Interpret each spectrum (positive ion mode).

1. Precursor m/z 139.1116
['55.0545': 53 [C4H7+ (C5H8O lost)], '69.0699': 49 [C5H9+ (C4H6O lost)], '83.0491': 83 [C5H7O+ (C4H8 lost)], '93.0698': 70 [C7H9+ (C2H6O lost)], '95.0491': 100 [C6H7O+ (C3H8 lost)], '95.0854': 52 [C7H11+ (C2H4O lost)], '97.0647': 62 [C6H9O+ (C3H6 lost)], '111.0440': 54, '121.0282': 56, '139.1115': 67 [C9H15O+ precursor]]
Result: Precursor ion composition C9H15O+; no structure assigned. Eluted at 4 s.

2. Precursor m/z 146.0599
['90.0337': 2 [C6H4N+ (C3H4O lost)], '91.0541': 10 [C7H7+ (C2HNO lost)], '100.0217': 1, '100.0756': 2, '100.1121': 1, '103.0536': 1, '117.0572': 3, '118.0650': 33 [C8H8N+ (CO lost)], '128.0494': 32 [C9H6N+ (H2O lost)], '146.0600': 100 [C9H8NO+ precursor]]
Result: Ion formula C9H8NO+; adduct and structure open. (p = 1.00). Eluted at 4 s.

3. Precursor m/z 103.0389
['53.0390': 32, '57.0338': 79 [C3H5O+ (CH2O2 lost)], '57.0701': 12, '60.0446': 12, '61.0286': 10 [C2H5O2+ (C2H2O lost)], '75.0440': 41 [C3H7O2+ (CO lost)], '85.0284': 100 [C4H5O2+ (H2O lost)], '86.0599': 11, '95.0492': 23, '103.0391': 69 [C4H7O3+ precursor]]
Result: Ion C4H7O3+, likely [M+H]+ of C4H6O3; structure open. (p = 0.98). Eluted at 4 s.
Possible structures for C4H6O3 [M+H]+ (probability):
  2-Oxobutyric acid, CCC(=O)C(=O)O, p=12%
  3-hydroxy-2-methoxyprop-2-enal, COC(C=O)=CO, p=10%
  Methyl pyruvate, COC(=O)C(C)=O, p=5%
  Acetoacetic acid, CC(=O)CC(=O)O, p=4%
  other, p=69%

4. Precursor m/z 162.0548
['79.0542': 2 [C6H7+ (C3HNO2 lost)], '84.0444': 10, '91.0542': 3 [C7H7+ (C2HNO2 lost)], '106.0652': 7 [C7H8N+ (C2O2 lost)], '107.0491': 3 [C7H7O+ (C2HNO lost)], '116.0494': 18 [C8H6N+ (CH2O2 lost)], '116.0706': 5, '134.0600': 21 [C8H8NO+ (CO lost)], '144.0444': 16 [C9H6NO+ (H2O lost)], '162.0548': 100 [C9H8NO2+ precursor]]
Result: Ion C9H8NO2+, likely [M+H]+ of C9H7NO2; structure open. (p = 0.86). Eluted at 5 s.
Possible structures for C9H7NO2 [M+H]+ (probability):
  2,8-Quinolinediol, O=c1ccc2cccc(O)c2[nH]1, p=7%
  Quinoline-4,8-diol, Oc1ccnc2c(O)cccc12, p=7%
  3-hydroxy-1H-quinolin-2-one, O=c1[nH]c2ccccc2cc1O, p=4%
  4,6-Dihydroxyquinoline, O=c1cc[nH]c2ccc(O)cc12, p=4%
  1,5-isoquinolinediol, O=c1[nH]ccc2c(O)cccc12, p=3%
  other, p=75%

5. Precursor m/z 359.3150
['57.0701': 100 [C4H9+], '67.0543': 33 [C5H7+], '71.0855': 73 [C5H11+], '81.0698': 48 [C6H9+], '83.0853': 29 [C6H11+], '85.1011': 34 [C6H13+], '95.0854': 65 [C7H11+], '97.1010': 36 [C7H13+], '109.1011': 33 [C8H13+], '341.3045': 89 [C21H41O3+ (H2O lost)]]
Result: Ion C21H43O4+, likely [M+H]+ of C21H42O4; structure open. (p = 1.00). Eluted at 6 s.

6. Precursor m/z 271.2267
['55.0546': 48 [C4H7+], '57.0702': 100 [C4H9+], '67.0544': 34 [C5H7+], '69.0699': 72 [C5H9+], '71.0855': 50 [C5H11+], '81.0698': 58 [C6H9+ (C10H22O3 lost)], '83.0854': 41 [C6H11+ (C10H20O3 lost)], '95.0854': 57 [C7H11+ (C9H20O3 lost)], '97.1011': 29 [C7H13+ (C9H18O3 lost)], '103.0752': 33 [C5H11O2+ (C11H20O lost)]]
Result: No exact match. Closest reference: MG 12:0 ([M+H-H2O]+ 257.2111), shifted by +14.0157 (+CH2). Ion formula C16H31O3+. Suggests one more CH2 (methylated form or homolog). The formula is firmer than the structure. Eluted at 7 s.

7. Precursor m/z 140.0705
['67.0543': 37 [C5H7+ (C2H3NO2 lost)], '70.0651': 24 [C4H8N+ (C3H2O2 lost)], '84.0807': 18 [C5H10N+ (C2O2 lost)], '94.0651': 51 [C6H8N+ (CH2O2 lost)], '95.0490': 24 [C6H7O+ (CH3NO lost)], '98.0601': 15 [C5H8NO+ (C2H2O lost)], '112.0393': 23 [C5H6NO2+ (C2H4 lost)], '112.0757': 35 [C6H10NO+ (CO lost)], '122.0600': 91 [C7H8NO+ (H2O lost)], '140.0708': 100 [C7H10NO2+ precursor]]
Result: Ion formula C7H10NO2+; adduct and structure open. (p = 0.99). Eluted at 8 s.

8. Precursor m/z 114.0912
['68.0495': 13 [C4H6N+ (C2H6O lost)], '69.0335': 4 [C4H5O+ (C2H7N lost)], '69.0699': 15 [C5H9+ (CH3NO lost)], '70.0369': 6, '72.0443': 7 [C3H6NO+ (C3H6 lost)], '79.0542': 15 [C6H7+ (H2O + NH3 lost)], '86.0599': 9 [C4H8NO+ (C2H4 lost)], '86.0711': 12, '96.0807': 10 [C6H10N+ (H2O lost)], '114.0912': 100 [C6H12NO+ precursor]]
Result: Ion formula C6H12NO+; adduct and structure open. (p = 1.00). Eluted at 10 s.

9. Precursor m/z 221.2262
['55.0545': 21 [C4H7+ (C12H22 lost)], '67.0543': 71 [C5H7+ (C11H22 lost)], '69.0699': 27 [C5H9+ (C11H20 lost)], '81.0699': 88 [C6H9+ (C10H20 lost)], '91.0539': 20, '93.0698': 20 [C7H9+ (C9H20 lost)], '95.0855': 100 [C7H11+ (C9H18 lost)], '109.1011': 51 [C8H13+ (C8H16 lost)], '119.0855': 27, '196.0060': 21]
Result: Ion formula C16H29+; adduct and structure open. (p = 1.00). Eluted at 10 s.

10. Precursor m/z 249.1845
['55.0545': 25 [C4H7+ (C12H18O2 lost)], '57.0701': 34 [C4H9+ (C12H16O2 lost)], '67.0543': 63 [C5H7+ (C11H18O2 lost)], '69.0700': 19 [C5H9+ (C11H16O2 lost)], '79.0543': 20 [C6H7+ (C10H18O2 lost)], '81.0698': 70 [C6H9+ (C10H16O2 lost)], '95.0855': 79 [C7H11+ (C9H14O2 lost)], '109.1013': 36 [C8H13+ (C8H12O2 lost)], '193.1224': 50 [C12H17O2+ (C4H8 lost)], '249.1848': 100 [C16H25O2+ precursor]]
Result: Ion C16H25O2+, likely [M+H]+ of C16H24O2; structure open. (p = 0.86). Eluted at 11 s.
Possible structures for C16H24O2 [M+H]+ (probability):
  3',5'-Bis(tert-butyl)-4'-hydroxyacetophenone, CC(=O)c1cc(C(C)(C)C)c(O)c(C(C)(C)C)c1, p=22%
  1-(3,5-ditert-butyl-2-hydroxyphenyl)ethanone, CC(=O)c1cc(C(C)(C)C)cc(C(C)(C)C)c1O, p=5%
  other, p=73%

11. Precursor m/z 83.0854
['53.0390': 5 [C4H5+ (C2H6 lost)], '55.0545': 100 [C4H7+ (C2H4 lost)], '83.0854': 7 [C6H11+ precursor]]
Result: Ion formula C6H11+; adduct and structure open. (p = 0.99). Eluted at 11 s.

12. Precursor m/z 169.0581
['100.0757': 6 [C5H10NO+ (NNaO2 lost)], '124.0368': 8 [C4H7NNaO2+ (CH3NO lost)], '151.0477': 100 [C5H8N2NaO2+ (H2O lost)], '152.0317': 45 [C5H7NNaO3+ (NH3 lost)], '169.0582': 14 [C5H10N2NaO3+ precursor]]
Result: [M+Na]+ of C5H10N2O3: Glutamine, NC(=O)CCC(N)C(=O)O. (p = 0.94). Eluted at 15 s.
Possible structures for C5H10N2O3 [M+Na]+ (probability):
  Glutamine, NC(=O)CCC(N)C(=O)O, p=94%
  other, p=6%

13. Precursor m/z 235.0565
['60.0446': 7 [C2H6NO+ (C4H7KN3NaO lost)], '72.0807': 3 [C4H10N+ (C2H3KN3NaO2 lost)], '74.0600': 6 [C3H8NO+ (C3H5KN3NaO lost)], '84.0444': 6 [C4H6NO+ (C2H7KN3NaO lost)], '98.9189': 3, '104.1070': 3, '106.0498': 5, '148.0604': 3, '175.0245': 5 [C5H9KN2NaO+ (CH4N2O lost)], '235.0569': 100 [C6H13KN4NaO2+ precursor]]
Result: Ion formula C6H13KN4NaO2+; adduct and structure open. Another ion of the same compound would help confirm this. (p = 0.97). Eluted at 20 s.

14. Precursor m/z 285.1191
['70.0652': 7 [C4H8N+], '83.0603': 7 [C4H7N2+], '86.0964': 26 [C5H12N+ (C6H5N3O5 lost)], '110.0712': 100 [C5H8N3+ (C6H9NO5 lost)], '142.0713': 8, '154.0713': 6 [C4H12NO5+ (C7H5N3 lost)], '156.0767': 26 [C6H10N3O2+ (C5H7NO3 lost)], '172.0816': 10, '267.1087': 6 [C11H15N4O4+ (H2O lost)], '285.1203': 16 [C11H17N4O5+ precursor]]
Result: Ion C11H17N4O5+, likely [M+H]+ of C11H16N4O5; structure open. (p = 0.94). Eluted at 23 s.
Possible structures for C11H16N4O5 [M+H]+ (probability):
  Glutamylhistidine, NC(CCC(=O)O)C(=O)NC(Cc1c[nH]cn1)C(=O)O, p=22%
  other, p=78%

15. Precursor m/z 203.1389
['69.0699': 6 [C5H9+ (C4H10N2O3 lost)], '70.0651': 9 [C4H8N+ (C5H11NO3 lost)], '74.0600': 3 [C3H8NO+ (C6H11NO2 lost)], '84.0443': 4 [C4H6NO+ (C5H13NO2 lost)], '84.0807': 4 [C5H10N+ (C4H9NO3 lost)], '86.0963': 100 [C5H12N+ (C4H7NO3 lost)], '130.0861': 3 [C6H12NO2+ (C3H7NO lost)], '132.1017': 40 [C6H14NO2+ (C3H5NO lost)], '157.1333': 12 [C8H17N2O+ (CH2O2 lost)], '203.1371': 7 [C9H19N2O3+ precursor]]
Result: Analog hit: Gly-Ile | CCC(C)C(NC(=O)CN)C(=O)O | [M+H]+ | delta +14.0157 | +CH2. Ion C9H19N2O3+, neutral C9H18N2O3. Probably one more CH2 (methylated form or homolog); the site is not known. Treat the relationship as a lead only. Eluted at 40 s.

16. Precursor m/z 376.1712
['70.0651': 67 [C4H8N+], '72.0807': 100 [C4H10N+], '84.0443': 85 [C4H6NO+], '86.0963': 92 [C5H12N+], '102.0548': 26 [C4H8NO2+], '118.0861': 48 [C5H12NO2+], '130.0497': 17 [C5H8NO3+], '201.1232': 25 [C9H17N2O3+ (C6H9NO5 lost)], '229.1182': 19 [C10H17N2O4+ (C5H9NO4 lost)], '247.1288': 42 [C10H19N2O5+ (C5H7NO3 lost)]]
Result: Ion C15H26N3O8+, likely [M+H]+ of C15H25N3O8; structure open. (p = 0.96). Eluted at 45 s.
Possible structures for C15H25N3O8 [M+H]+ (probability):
  Glu-Glu-Val, CC(C)C(NC(=O)C(CCC(=O)O)NC(=O)C(N)CCC(=O)O)C(=O)O, p=6%
  CC(C)C(NC(=O)C(CCC(=O)O)NC(=O)CCC(N)C(=O)O)C(=O)O (in silico), p=4%
  CC(C)C(NC(=O)CCC(N)C(=O)O)C(=O)NC(CCC(=O)O)C(=O)O (in silico), p=3%
  other, p=87%

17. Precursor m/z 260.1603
['83.0603': 13 [C4H7N2+ (C7H15NO4 lost)], '84.0443': 19 [C4H6NO+ (C7H16N2O3 lost)], '84.0807': 12 [C5H10N+ (C6H12N2O4 lost)], '86.0963': 100 [C5H12N+ (C6H10N2O4 lost)], '132.1018': 9, '143.1178': 30 [C7H15N2O+ (C4H7NO3 lost)], '147.0763': 8 [C5H11N2O3+ (C6H11NO lost)], '171.1126': 14 [C8H15N2O2+ (C3H7NO2 lost)], '242.1497': 18 [C11H20N3O3+ (H2O lost)], '243.1337': 11 [C11H19N2O4+ (NH3 lost)]]
Result: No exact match. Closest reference: Leu-Glu, CC(C)CC(N)C(=O)NC(CCC(=O)O)C(=O)O ([M+H]+ 261.1445), shifted by -0.9840 (+HN -O). Ion C11H22N3O4+, neutral C11H21N3O4. The link is tentative. Eluted at 50 s.

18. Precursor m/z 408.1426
['56.0498': 38 [C3H6N+], '70.0652': 100 [C4H8N+], '84.0444': 72 [C4H6NO+], '104.0528': 54 [C4H10NS+], '130.0499': 21 [C5H8NO3+], '133.0317': 45 [C5H9O2S+], '136.0756': 20 [C8H10NO+], '150.0582': 80 [C5H12NO2S+], '168.0654': 21 [C8H10NO3+], '279.1008': 60 [C10H19N2O5S+ (C5H7NO3 lost)]]
Result: Ion C15H26N3O8S+, likely [M+H]+ of C15H25N3O8S; structure open. (p = 0.95). Eluted at 52 s.
Possible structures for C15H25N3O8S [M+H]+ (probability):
  Glu-Glu-Met, CSCCC(NC(=O)C(CCC(=O)O)NC(=O)C(N)CCC(=O)O)C(=O)O, p=51%
  other, p=49%

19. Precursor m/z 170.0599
['92.0493': 4, '93.0572': 6, '101.0195': 8, '110.0712': 5, '115.0541': 29 [C9H7+ (C2HNO lost)], '119.0298': 11, '129.0217': 7, '142.0651': 23 [C10H8N+ (CO lost)], '147.0245': 12, '170.0599': 100 [C11H8NO+ precursor]]
Result: Ion formula C11H8NO+; adduct and structure open. (p = 1.00). Eluted at 54 s.
Possible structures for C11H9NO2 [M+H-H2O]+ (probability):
  3-amino-2-naphthoic acid, Nc1cc2ccccc2cc1C(=O)O, p=32%
  Indoleacrylic acid, O=C(O)C=Cc1c[nH]c2ccccc12, p=6%
  other, p=62%

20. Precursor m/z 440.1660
['70.0651': 46 [C4H8N+], '84.0444': 74 [C4H6NO+], '119.0491': 25 [C8H7O+], '123.0441': 28 [C7H7O2+], '130.0498': 24 [C5H8NO3+], '136.0757': 100 [C8H10NO+], '165.0545': 66 [C9H9O3+], '182.0812': 76 [C9H12NO3+], '202.0864': 21 [C12H12NO2+], '311.1232': 55 [C14H19N2O6+ (C5H7NO3 lost)]]
Result: Ion C19H26N3O9+, likely [M+H]+ of C19H25N3O9; structure open. Class: Carboxylic acids and derivatives. (p = 0.96). Eluted at 59 s.
Possible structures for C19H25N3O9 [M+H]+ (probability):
  NC(CCC(=O)NC(CCC(=O)NC(Cc1ccc(O)cc1)C(=O)O)C(=O)O)C(=O)O (in silico), p=15%
  NC(CCC(=O)NC(CCC(=O)O)C(=O)NC(Cc1ccc(O)cc1)C(=O)O)C(=O)O (in silico), p=3%
  other, p=82%

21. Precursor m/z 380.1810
['70.0652': 100 [C4H8N+], '74.0600': 6 [C3H8NO+], '110.0712': 4 [C5H8N3+], '136.0757': 21 [C8H10NO+], '199.1075': 6 [C9H15N2O3+ (C9H11NO3 lost)], '217.1181': 27 [C9H17N2O4+ (C9H9NO2 lost)], '233.1283': 7 [C13H17N2O2+ (C5H9NO4 lost)], '261.1231': 7 [C14H17N2O3+ (C4H9NO3 lost)], '279.1335': 7 [C14H19N2O4+ (C4H7NO2 lost)], '380.1818': 17 [C18H26N3O6+ precursor]]
Result: Ion C18H26N3O6+, likely [M+H]+ of C18H25N3O6; structure open. (p = 1.00). Eluted at 62 s.
Possible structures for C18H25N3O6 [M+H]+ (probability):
  Tyr-Pro-Thr, CC(O)C(NC(=O)C1CCCN1C(=O)C(N)Cc1ccc(O)cc1)C(=O)O, p=49%
  Thr-Pro-Tyr, CC(O)C(N)C(=O)N1CCCC1C(=O)NC(Cc1ccc(O)cc1)C(=O)O, p=4%
  other, p=47%

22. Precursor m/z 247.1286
['70.0288': 19 [C3H4NO+ (C7H15NO4 lost)], '70.0651': 22 [C4H8N+ (C6H11NO5 lost)], '72.0808': 71 [C4H10N+ (C6H9NO5 lost)], '84.0443': 35 [C4H6NO+ (C6H13NO4 lost)], '86.0963': 100 [C5H12N+ (C5H7NO5 lost)], '88.0392': 23 [C3H6NO2+ (C7H13NO3 lost)], '118.0861': 32 [C5H12NO2+ (C5H7NO3 lost)], '132.1018': 31 [C6H14NO2+ (C4H5NO3 lost)], '201.1232': 47 [C9H17N2O3+ (CH2O2 lost)], '247.1293': 41 [C10H19N2O5+ precursor]]
Result: Ion C10H19N2O5+, likely [M+H]+ of C10H18N2O5; structure open. (p = 0.98). Eluted at 63 s.
Possible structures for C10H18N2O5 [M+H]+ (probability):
  gamma-glutamylvaline, CC(C)C(NC(=O)CCC(N)C(=O)O)C(=O)O, p=25%
  H-glu-val-oh, CC(C)C(NC(=O)C(N)CCC(=O)O)C(=O)O, p=7%
  Asp-Ile, CCC(C)C(NC(=O)C(N)CC(=O)O)C(=O)O, p=5%
  2-amino-5-[[(1S)-1-carboxybutyl]amino]-5-oxopentanoic acid, CCCC(NC(=O)CCC(N)C(=O)O)C(=O)O, p=4%
  other, p=59%

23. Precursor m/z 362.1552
['70.0288': 12 [C3H4NO+], '70.0652': 11 [C4H8N+], '86.0964': 100 [C5H12N+], '88.0392': 36 [C3H6NO2+], '132.1019': 20 [C6H14NO2+], '185.0557': 29 [C7H9N2O4+ (C7H15NO4 lost)], '203.0662': 17 [C7H11N2O5+ (C7H13NO3 lost)], '215.1389': 14 [C10H19N2O3+ (C4H5NO5 lost)], '231.0609': 28 [C8H11N2O6+ (C6H13NO2 lost)], '243.1338': 16 [C11H19N2O4+ (C3H5NO4 lost)]]
Result: Ion C14H24N3O8+, likely [M+H]+ of C14H23N3O8; structure open. (p = 0.96). Eluted at 64 s.
Possible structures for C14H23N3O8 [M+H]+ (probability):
  Asp-Asp-Ile, CCC(C)C(NC(=O)C(CC(=O)O)NC(=O)C(N)CC(=O)O)C(=O)O, p=12%
  Asp-Asp-Leu, CC(C)CC(NC(=O)C(CC(=O)O)NC(=O)C(N)CC(=O)O)C(=O)O, p=11%
  other, p=77%

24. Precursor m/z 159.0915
['55.9347': 4, '84.0807': 2, '115.0542': 8 [C9H7+ (CH4N2 lost)], '117.0572': 10 [C8H7N+•], '128.9507': 4, '130.0651': 19 [C9H8N+ (CH3N lost)], '132.0807': 82 [C9H10N+ (HCN lost)], '135.9453': 2, '142.0651': 16 [C10H8N+ (NH3 lost)], '159.0915': 100 [C10H11N2+ precursor]]
Result: Ion formula C10H11N2+; adduct and structure open. May be an in-source fragment. (p = 1.00). Eluted at 66 s.

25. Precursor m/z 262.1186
['74.0236': 8 [C2H4NO2+ (C11H12N2O lost)], '84.0807': 16, '130.0650': 20 [C9H8N+ indolylmethyl (quinolinium)], '132.0807': 50 [C9H10N+ (piece *Cc1c[nH]c2ccccc12)], '142.0650': 10 [C10H8N+ (C3H8N2O3 lost)], '144.0806': 77 [C10H10N+ (C3H6N2O3 lost)], '159.0915': 83 [C10H11N2+ tryptophan immonium], '170.0598': 33 [C11H8NO+ (C2H8N2O2 lost)], '203.0811': 15 [C11H11N2O2+ (C2H5NO lost)], '245.0918': 100 [C13H13N2O3+ (NH3 lost)]]
Result: Level 2: Trp-gly | C13H15N3O3 | [M+H]+ | NC(Cc1c[nH]c2ccccc12)C(=O)NCC(=O)O. Eluted at 70 s.

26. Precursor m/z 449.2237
['56.0497': 9 [C3H6N+], '70.0652': 22 [C4H8N+], '74.0600': 22 [C3H8NO+], '84.0443': 18 [C4H6NO+], '84.0808': 9 [C5H10N+], '86.0964': 100 [C5H12N+], '102.0548': 9 [C4H8NO2+], '217.0818': 16 [C8H13N2O5+], '233.1493': 12 [C10H21N2O4+], '330.1653': 11 [C14H24N3O6+ (C4H9NO3 lost)]]
Result: Ion C18H33N4O9+, likely [M+H]+ of C18H32N4O9; structure open. (p = 0.96). Eluted at 71 s.

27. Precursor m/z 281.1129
['69.0699': 4, '70.0288': 22 [C3H4NO+], '72.0808': 10, '74.0236': 13, '88.0393': 4 [C3H6NO2+ (C10H11NO3 lost)], '103.0541': 5 [C8H7+ (C5H10N2O5 lost)], '120.0807': 100 [C8H10N+ (C5H7NO5 lost)], '166.0861': 26 [C9H12NO2+ (C4H5NO3 lost)], '235.1075': 30 [C12H15N2O3+ (CH2O2 lost)], '281.1136': 17 [C13H17N2O5+ precursor]]
Result: Tentative: Asp-Phe (C13H16N2O5, [M+H]+), c1ccc(CC(NC(=O)C(N)CC(=O)O)C(=O)O)cc1, or a close isomer. Eluted at 72 s.

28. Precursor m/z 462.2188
['72.0808': 52 [C4H10N+], '74.0600': 54 [C3H8NO+], '84.0444': 89 [C4H6NO+], '86.0964': 100 [C5H12N+], '101.0709': 35 [C4H9N2O+], '130.0500': 45 [C5H8NO3+], '130.0649': 40 [C9H8N+], '147.0764': 51 [C5H11N2O3+], '159.0915': 54 [C10H11N2+], '170.0599': 55 [C11H8NO+]]
Result: Ion C18H32N5O9+, likely [M+H]+ of C18H31N5O9; structure open. Class: Polypeptides. (p = 0.90). Eluted at 73 s.

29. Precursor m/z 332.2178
['69.0699': 6 [C5H9+], '72.0808': 24 [C4H10N+], '84.0444': 7 [C4H6NO+], '86.0964': 100 [C5H12N+], '185.1649': 22 [C10H21N2O+ (C5H9NO4 lost)], '201.0871': 3, '203.1390': 9 [C9H19N2O3+ (C6H11NO2 lost)], '213.1597': 13 [C11H21N2O2+ (C4H9NO3 lost)], '215.1389': 4 [C10H19N2O3+ (C5H11NO2 lost)], '243.1339': 9 [C11H19N2O4+ (C4H11NO lost)]]
Result: Ion C15H30N3O5+, likely [M+H]+ of C15H29N3O5; structure open. (p = 0.96). Eluted at 79 s.
Possible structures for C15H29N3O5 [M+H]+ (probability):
  Leu-Val-Thr, CC(C)CC(N)C(=O)NC(C(=O)NC(C(=O)O)C(C)O)C(C)C, p=9%
  Val-Leu-Thr, CC(C)CC(NC(=O)C(N)C(C)C)C(=O)NC(C(=O)O)C(C)O, p=5%
  Ile-Val-Thr, CCC(C)C(N)C(=O)NC(C(=O)NC(C(=O)O)C(C)O)C(C)C, p=4%
  other, p=82%

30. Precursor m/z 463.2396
['74.0600': 49 [C3H8NO+], '84.0443': 27 [C4H6NO+], '86.0964': 100 [C5H12N+], '102.0549': 20 [C4H8NO2+], '140.0706': 37 [C7H10NO2+], '203.1025': 57 [C8H15N2O4+], '215.1387': 19 [C10H19N2O3+], '231.0974': 79 [C9H15N2O5+], '233.1494': 40 [C10H21N2O4+], '344.1808': 22 [C15H26N3O6+ (C4H9NO3 lost)]]
Result: Ion C19H35N4O9+, likely [M+H]+ of C19H34N4O9; structure open. Class: Polypeptides. (p = 0.93). Eluted at 80 s.
Possible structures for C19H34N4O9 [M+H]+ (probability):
  CC(C)CC(NC(=O)C(CCC(=O)O)NC(=O)C(N)C(C)O)C(=O)NC(C(=O)O)C(C)O (in silico), p=8%
  CCC(C)C(NC(=O)C(CCC(=O)O)NC(=O)C(N)C(C)O)C(=O)NC(C(=O)O)C(C)O (in silico), p=4%
  other, p=88%

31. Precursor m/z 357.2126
['70.0652': 100 [C4H8N+], '83.0603': 18 [C4H7N2+], '84.0443': 19 [C4H6NO+], '84.0807': 11 [C5H10N+], '86.0964': 33 [C5H12N+], '132.1019': 13 [C6H14NO2+], '147.0762': 11 [C5H11N2O3+], '173.0920': 11 [C7H13N2O3+ (C9H16N2O2 lost)], '244.1291': 21 [C10H18N3O4+ (C6H11NO lost)], '339.2027': 15 [C16H27N4O4+ (H2O lost)]]
Result: Ion C16H29N4O5+, likely [M+H]+ of C16H28N4O5; structure open. (p = 0.99). Eluted at 80 s.
Possible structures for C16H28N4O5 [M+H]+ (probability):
  Gln-Pro-Ile, CCC(C)C(NC(=O)C1CCCN1C(=O)C(N)CCC(N)=O)C(=O)O, p=11%
  Gln-Ile-Pro, CCC(C)C(NC(=O)C(N)CCC(N)=O)C(=O)N1CCCC1C(=O)O, p=6%
  other, p=83%

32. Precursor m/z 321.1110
['56.0497': 55 [C3H6N+], '61.0108': 33 [C2H5S+], '70.0651': 43 [C4H8N+], '84.0443': 70 [C4H6NO+], '86.0964': 36 [C5H12N+], '98.0599': 29 [C5H8NO+], '104.0527': 62 [C4H10NS+], '130.0499': 36 [C5H8NO3+ (C7H13NO3S lost)], '146.0632': 31 [C6H12NOS+ (C6H9NO5 lost)], '148.0603': 100 [C5H10NO4+ (C7H11NO2S lost)]]
Result: Ion C12H21N2O6S+, likely [M+H]+ of C12H20N2O6S; structure open. (p = 0.95). Eluted at 80 s.
Possible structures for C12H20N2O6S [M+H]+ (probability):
  CSCCC(NC(C)=O)C(=O)NC(CCC(=O)O)C(=O)O (in silico), p=23%
  other, p=77%

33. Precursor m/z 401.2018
['70.0652': 100 [C4H8N+], '72.0808': 7 [C4H10N+], '84.0443': 6 [C4H6NO+], '86.0964': 18 [C5H12N+], '127.0864': 5 [C6H11N2O+], '169.1337': 4, '187.1076': 12 [C8H15N2O3+], '215.1389': 19 [C10H19N2O3+ (C7H10N2O4 lost)], '288.1187': 5 [C11H18N3O6+ (C6H11NO lost)], '401.2009': 6 [C17H29N4O7+ precursor]]
Result: Ion C17H29N4O7+, likely [M+H]+ of C17H28N4O7; structure open. (p = 0.94). Eluted at 81 s.
Possible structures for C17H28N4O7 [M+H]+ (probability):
  CC(C)C(NC(=O)C1CCCN1C(=O)C(CCC(=O)O)NC(=O)CN)C(=O)O (in silico), p=13%
  other, p=87%

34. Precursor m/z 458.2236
['70.0652': 100 [C4H8N+], '72.0807': 10 [C4H10N+], '83.0603': 6 [C4H7N2+], '84.0445': 10 [C4H6NO+], '86.0964': 13 [C5H12N+], '110.0710': 5 [C5H8N3+], '127.0864': 5 [C6H11N2O+], '187.1076': 6 [C8H15N2O3+], '215.1390': 32 [C10H19N2O3+], '217.1187': 7 [C9H17N2O4+]]
Result: Ion formula C19H32N5O8+; adduct and structure open. (p = 0.99). Eluted at 81 s.

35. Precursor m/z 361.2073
['56.0497': 15 [C3H6N+], '72.0807': 24 [C4H10N+], '74.0600': 68 [C3H8NO+], '84.0443': 23 [C4H6NO+], '86.0963': 100 [C5H12N+], '119.0814': 24 [C4H11N2O2+], '132.1019': 20 [C6H14NO2+], '159.0762': 20 [C6H11N2O3+], '230.0777': 18 [C8H12N3O5+ (C7H17NO lost)], '230.1132': 49 [C9H16N3O4+ (C6H13NO2 lost)]]
Result: Ion C15H29N4O6+, likely [M+H]+ of C15H28N4O6; structure open. (p = 0.97). Eluted at 82 s.

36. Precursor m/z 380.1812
['70.0651': 100 [C4H8N+], '74.0600': 12 [C3H8NO+], '84.0443': 9 [C4H6NO+], '116.0705': 37 [C5H10NO2+], '136.0756': 35 [C8H10NO+], '217.1182': 24 [C9H17N2O4+ (C9H9NO2 lost)], '233.1281': 8 [C13H17N2O2+ (C5H9NO4 lost)], '237.1231': 30 [C12H17N2O3+ (C6H9NO3 lost)], '265.1182': 9 [C13H17N2O4+ (C5H9NO2 lost)], '380.1822': 17 [C18H26N3O6+ precursor]]
Result: Ion C18H26N3O6+, likely [M+H]+ of C18H25N3O6; structure open. (p = 0.98). Eluted at 87 s.
Possible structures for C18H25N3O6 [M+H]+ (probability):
  Tyr-Pro-Thr, CC(O)C(NC(=O)C1CCCN1C(=O)C(N)Cc1ccc(O)cc1)C(=O)O, p=49%
  Thr-Pro-Tyr, CC(O)C(N)C(=O)N1CCCC1C(=O)NC(Cc1ccc(O)cc1)C(=O)O, p=4%
  other, p=47%

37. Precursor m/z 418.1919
['70.0288': 13 [C3H4NO+], '70.0652': 24 [C4H8N+], '84.0807': 12 [C5H10N+], '86.0963': 100 [C5H12N+], '87.0552': 23 [C3H7N2O+], '88.0392': 35 [C3H6NO2+], '98.0236': 12 [C4H4NO2+], '132.1019': 28 [C6H14NO2+], '202.0820': 14 [C7H12N3O4+], '230.0770': 47 [C8H12N3O5+ (C8H16N2O3 lost)]]
Result: Ion C16H28N5O8+, likely [M+H]+ of C16H27N5O8; structure open. Class: Polypeptides. (p = 0.99). Eluted at 88 s.
Possible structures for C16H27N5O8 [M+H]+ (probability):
  CC(C)CC(NC(=O)CNC(=O)C(CC(=O)O)NC(=O)C(N)CC(N)=O)C(=O)O (in silico), p=15%
  CCC(C)C(NC(=O)CNC(=O)C(CC(=O)O)NC(=O)C(N)CC(N)=O)C(=O)O (in silico), p=5%
  other, p=80%

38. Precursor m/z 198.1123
['68.0495': 15 [C4H6N+ (C6H10O3 lost)], '69.0699': 14 [C5H9+ (C5H7NO3 lost)], '84.0443': 17 [C4H6NO+ (C6H10O2 lost)], '86.0599': 100 [C4H8NO+ (C6H8O2 lost)], '96.0442': 25 [C5H6NO+ (C5H10O2 lost)], '114.0548': 75 [C5H8NO2+ (C5H8O lost)], '142.0497': 61 [C6H8NO3+ (C4H8 lost)], '152.1067': 55 [C9H14NO+ (CH2O2 lost)], '170.1172': 32 [C9H16NO2+ (CO lost)], '198.1120': 27 [C10H16NO3+ precursor]]
Result: Ion formula C10H16NO3+; adduct and structure open. (p = 0.99). Eluted at 89 s.

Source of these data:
Sample origin: Mus musculus
MS platform: Q Exactive
Method: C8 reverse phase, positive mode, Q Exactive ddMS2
Time: 89 days post infection
Material: small intestine contents
Treatment: uninfected control
Project: Mice GIMap Small-Intestine Positive
MassIVE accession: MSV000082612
